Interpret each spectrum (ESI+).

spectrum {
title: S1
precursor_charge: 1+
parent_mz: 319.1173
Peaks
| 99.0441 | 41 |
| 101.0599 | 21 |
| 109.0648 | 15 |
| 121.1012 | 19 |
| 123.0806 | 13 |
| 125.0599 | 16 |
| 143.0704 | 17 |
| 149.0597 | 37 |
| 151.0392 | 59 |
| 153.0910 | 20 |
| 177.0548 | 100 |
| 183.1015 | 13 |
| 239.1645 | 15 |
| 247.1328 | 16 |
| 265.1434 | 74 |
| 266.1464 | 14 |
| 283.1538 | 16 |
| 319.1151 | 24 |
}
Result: Likely formula C17H18O6 ([M+H]+, ion C17H19O6+). (p = 0.92). Retention 2.1 min.
Peaks:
  99.0441: C5H7O2+
  101.0599: C5H9O2+
  109.0648: C7H9O+
  121.1012: C9H13+
  123.0806: C8H11O+
  125.0599: C7H9O2+
  143.0704: C7H11O3+
  149.0597: C9H9O2+
  151.0392: C8H7O3+
  153.0910: C9H13O2+
  177.0548: C10H9O3+
  183.1015: C10H15O3+
  247.1328: C15H19O3+ (C2O3 lost)
  319.1151: precursor

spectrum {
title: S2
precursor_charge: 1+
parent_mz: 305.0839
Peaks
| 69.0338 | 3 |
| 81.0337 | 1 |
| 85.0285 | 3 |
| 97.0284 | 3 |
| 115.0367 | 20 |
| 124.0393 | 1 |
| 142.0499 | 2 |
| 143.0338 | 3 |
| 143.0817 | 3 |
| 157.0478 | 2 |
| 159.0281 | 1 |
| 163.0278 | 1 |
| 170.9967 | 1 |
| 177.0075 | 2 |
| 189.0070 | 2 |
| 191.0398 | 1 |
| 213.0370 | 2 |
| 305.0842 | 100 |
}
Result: Likely formula C10H18O9 ([M+Na]+, ion C10H18NaO9+). (p = 0.93). Retention 0.3 min.
Peaks:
  69.0338: C4H5O+
  81.0337: C5H5O+
  85.0285: C4H5O2+
  97.0284: C5H5O2+
  115.0367: C3H8NaO3+
  143.0338: C6H7O4+
  157.0478: C5H10NaO4+
  159.0281: C6H7O5+
  213.0370: C7H10NaO6+ (C3H8O3 lost)
  305.0842: precursor

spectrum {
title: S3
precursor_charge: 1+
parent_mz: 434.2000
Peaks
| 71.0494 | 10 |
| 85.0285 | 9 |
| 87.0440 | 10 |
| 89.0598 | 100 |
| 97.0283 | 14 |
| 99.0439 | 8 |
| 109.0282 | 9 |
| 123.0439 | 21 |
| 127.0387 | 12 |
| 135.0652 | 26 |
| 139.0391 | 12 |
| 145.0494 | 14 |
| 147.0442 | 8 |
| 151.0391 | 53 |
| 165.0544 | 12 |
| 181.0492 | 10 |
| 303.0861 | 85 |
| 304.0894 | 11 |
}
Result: Likely formula C19H28O10 ([M+NH4]+, ion C19H32NO10+). (p = 0.99). Retention 1.7 min.
Peaks:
  71.0494: C4H7O+
  85.0285: C4H5O2+
  87.0440: C4H7O2+
  89.0598: C4H9O2+
  97.0283: C5H5O2+
  99.0439: C5H7O2+
  109.0282: C6H5O2+
  123.0439: C7H7O2+
  127.0387: C6H7O3+
  135.0652: C5H11O4+
  139.0391: C7H7O3+
  145.0494: C6H9O4+
  147.0442: C9H7O2+
  151.0391: C8H7O3+
  165.0544: C9H9O3+
  181.0492: C9H9O4+
  303.0861: C16H15O6+

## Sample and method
Source: Homo sapiens
Acquired on: Q Exactive
Sample metadata: material: oral cavity swab; time: day 3; extract: ethanol-water (9:1); method: C18 reverse phase, positive ESI, Q Exactive
